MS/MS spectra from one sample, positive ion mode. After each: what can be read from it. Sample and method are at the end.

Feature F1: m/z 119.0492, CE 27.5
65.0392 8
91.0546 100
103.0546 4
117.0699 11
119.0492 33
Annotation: Ion formula C8H7O+; adduct and structure open. Confidence 1.00.
Peaks:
65.0392 = C5H5+ (C3H2O lost)
91.0546 = C7H7+ (CO lost)
119.0492 = C8H7O+ (precursor)

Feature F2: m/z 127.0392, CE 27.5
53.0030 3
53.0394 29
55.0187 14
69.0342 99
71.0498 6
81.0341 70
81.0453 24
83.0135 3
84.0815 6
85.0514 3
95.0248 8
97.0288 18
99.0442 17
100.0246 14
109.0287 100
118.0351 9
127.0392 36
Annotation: Ion formula C6H7O3+; adduct and structure open. Confidence 1.00.
Peaks:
53.0394 = C4H5+ (C2H2O3 lost)
55.0187 = C3H3O+ (C3H4O2 lost)
69.0342 = C4H5O+ (C2H2O2 lost)
71.0498 = C4H7O+ (C2O2 lost)
81.0341 = C5H5O+ (CH2O2 lost)
97.0288 = C5H5O2+ (CH2O lost)
99.0442 = C5H7O2+ (CO lost)
109.0287 = C6H5O2+ (H2O lost)
127.0392 = C6H7O3+ (precursor)

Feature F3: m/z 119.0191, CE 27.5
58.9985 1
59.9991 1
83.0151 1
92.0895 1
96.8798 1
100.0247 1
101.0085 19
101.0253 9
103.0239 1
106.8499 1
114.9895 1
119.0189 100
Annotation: Not annotated.

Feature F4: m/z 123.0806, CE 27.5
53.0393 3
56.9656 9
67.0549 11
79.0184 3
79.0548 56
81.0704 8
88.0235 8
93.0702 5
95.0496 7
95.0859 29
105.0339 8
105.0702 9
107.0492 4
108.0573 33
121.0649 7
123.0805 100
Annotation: Ion C8H11O+, likely [M+H]+ of C8H10O; structure open. Confidence 0.97.
Peaks:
53.0393 = C4H5+ (C4H6O lost)
67.0549 = C5H7+ (C3H4O lost)
79.0184 = C5H3O+ (C3H8 lost)
79.0548 = C6H7+ (C2H4O lost)
81.0704 = C6H9+ (C2H2O lost)
93.0702 = C7H9+ (CH2O lost)
95.0496 = C6H7O+ (C2H4 lost)
95.0859 = C7H11+ (CO lost)
105.0702 = C8H9+ (H2O lost)
107.0492 = C7H7O+ (CH4 lost)
108.0573 = C7H8O+•
123.0805 = C8H11O+ (precursor)
Ranked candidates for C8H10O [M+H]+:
2,6-Xylenol, Cc1cccc(C)c1O 25%
2,3-dimethylphenol, Cc1cccc(O)c1C 8%
3,4-Xylenol, Cc1ccc(O)cc1C 8%
2,4-dimethylphenol, Cc1ccc(O)c(C)c1 5%
none of these 54%

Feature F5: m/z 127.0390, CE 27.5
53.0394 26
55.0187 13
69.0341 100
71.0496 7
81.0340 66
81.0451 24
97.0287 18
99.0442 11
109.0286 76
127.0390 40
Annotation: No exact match. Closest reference: Monomethyl glutaric acid, COC(=O)CCCC(=O)O ([M+H-H2O]+ 129.0546), shifted by -2.0157 (-H2). Ion formula C6H7O3+. Treat the relationship as a lead only. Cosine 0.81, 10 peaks.
Peaks:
53.0394 = C4H5+ (C2H2O3 lost)
55.0187 = C3H3O+ (C3H4O2 lost)
69.0341 = C4H5O+ (C2H2O2 lost)
71.0496 = C4H7O+ (C2O2 lost)
81.0340 = C5H5O+ (CH2O2 lost)
97.0287 = C5H5O2+ (CH2O lost)
99.0442 = C5H7O2+ (CO lost)
109.0286 = C6H5O2+ (H2O lost)
127.0390 = C6H7O3+ (precursor)

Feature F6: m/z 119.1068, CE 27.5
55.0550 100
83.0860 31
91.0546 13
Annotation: Ion C6H15O2+, likely [M+H]+ of C6H14O2; structure open. Confidence 0.91.
Peaks:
55.0550 = C4H7+ (C2H8O2 lost)
83.0860 = C6H11+ (2 H2O lost)
Ranked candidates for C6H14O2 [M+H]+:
1,6-hexanediol, OCCCCCCO 41%
2-ethylbutane-1,4-diol, CCC(CO)CCO 10%
1,5-Hexanediol, CC(O)CCCCO 7%
none of these 42%

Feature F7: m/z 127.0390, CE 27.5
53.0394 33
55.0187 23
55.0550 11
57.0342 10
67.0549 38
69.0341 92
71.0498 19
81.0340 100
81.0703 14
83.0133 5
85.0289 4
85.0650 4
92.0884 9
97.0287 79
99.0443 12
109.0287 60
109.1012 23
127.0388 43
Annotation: Level 3: related to the [M+H-H2O]+ ion of Monomethyl glutaric acid, COC(=O)CCCC(=O)O, with -H2 (-2.0157 Da). Ion formula C6H7O3+. The formula is firmer than the structure. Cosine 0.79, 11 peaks.
Peaks:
53.0394 = C4H5+ (C2H2O3 lost)
55.0187 = C3H3O+ (C3H4O2 lost)
55.0550 = C4H7+ (C2O3 lost)
57.0342 = C3H5O+ (C3H2O2 lost)
69.0341 = C4H5O+ (C2H2O2 lost)
71.0498 = C4H7O+ (C2O2 lost)
81.0340 = C5H5O+ (CH2O2 lost)
83.0133 = C4H3O2+ (C2H4O lost)
85.0289 = C4H5O2+ (C2H2O lost)
97.0287 = C5H5O2+ (CH2O lost)
99.0443 = C5H7O2+ (CO lost)
109.0287 = C6H5O2+ (H2O lost)
127.0388 = C6H7O3+ (precursor)

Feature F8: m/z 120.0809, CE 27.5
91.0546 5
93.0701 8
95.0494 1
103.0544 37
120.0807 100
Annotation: [M+H-H2O]+, C8H11NO, NCC(O)c1ccccc1, Phenylethanolamine [level 2] Isomers are not excluded. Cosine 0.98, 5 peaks.
Peaks:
91.0546 = C7H7+ benzyl/tropylium
93.0701 = C7H9+ (HCN lost)
103.0544 = C8H7+ (NH3 lost)
120.0807 = C8H10N+ (precursor)

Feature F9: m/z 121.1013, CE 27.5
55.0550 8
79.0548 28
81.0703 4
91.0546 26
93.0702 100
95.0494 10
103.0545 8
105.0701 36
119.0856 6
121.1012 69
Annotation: Ion formula C9H13+; adduct and structure open. Confidence 1.00.
Peaks:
55.0550 = C4H7+ (C5H6 lost)
79.0548 = C6H7+ (C3H6 lost)
81.0703 = C6H9+ (C3H4 lost)
91.0546 = C7H7+ (C2H6 lost)
93.0702 = C7H9+ (C2H4 lost)
105.0701 = C8H9+ (CH4 lost)
121.1012 = C9H13+ (precursor)

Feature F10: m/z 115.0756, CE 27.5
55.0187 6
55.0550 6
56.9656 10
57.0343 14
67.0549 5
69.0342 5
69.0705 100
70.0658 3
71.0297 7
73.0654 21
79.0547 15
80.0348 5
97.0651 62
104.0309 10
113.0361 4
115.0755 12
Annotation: Ion C6H11O2+, likely [M+H]+ of C6H10O2; structure open. Class: Lactones. Confidence 0.96.
Peaks:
55.0187 = C3H3O+ (C3H8O lost)
55.0550 = C4H7+ (C2H4O2 lost)
57.0343 = C3H5O+ (C3H6O lost)
67.0549 = C5H7+ (CH4O2 lost)
69.0342 = C4H5O+ (C2H6O lost)
69.0705 = C5H9+ (CH2O2 lost)
73.0654 = C4H9O+ (C2H2O lost)
79.0547 = C6H7+ (2 H2O lost)
97.0651 = C6H9O+ (H2O lost)
115.0755 = C6H11O2+ (precursor)

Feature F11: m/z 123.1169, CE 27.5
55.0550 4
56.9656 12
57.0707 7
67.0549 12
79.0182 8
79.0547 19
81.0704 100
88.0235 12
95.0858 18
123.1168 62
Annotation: Ion formula C9H15+; adduct and structure open. Confidence 1.00.
Peaks:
55.0550 = C4H7+ (C5H8 lost)
57.0707 = C4H9+ (C5H6 lost)
67.0549 = C5H7+ (C4H8 lost)
79.0547 = C6H7+ (C3H8 lost)
81.0704 = C6H9+ (C3H6 lost)
95.0858 = C7H11+ (C2H4 lost)
123.1168 = C9H15+ (precursor)

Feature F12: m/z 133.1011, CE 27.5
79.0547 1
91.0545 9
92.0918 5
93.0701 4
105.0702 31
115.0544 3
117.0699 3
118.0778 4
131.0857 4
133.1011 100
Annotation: Ion formula C10H13+; adduct and structure open. Confidence 1.00.
Peaks:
91.0545 = C7H7+ (C3H6 lost)
93.0701 = C7H9+ (C3H4 lost)
105.0702 = C8H9+ (C2H4 lost)
117.0699 = C9H9+ (CH4 lost)
118.0778 = C9H10+•
133.1011 = C10H13+ (precursor)

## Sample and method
Species named by the depositors: Prunus persica
MS platform: Q Exactive
Project: Reference metabolome of Prunus persica, several tissues, redundant spectra removed
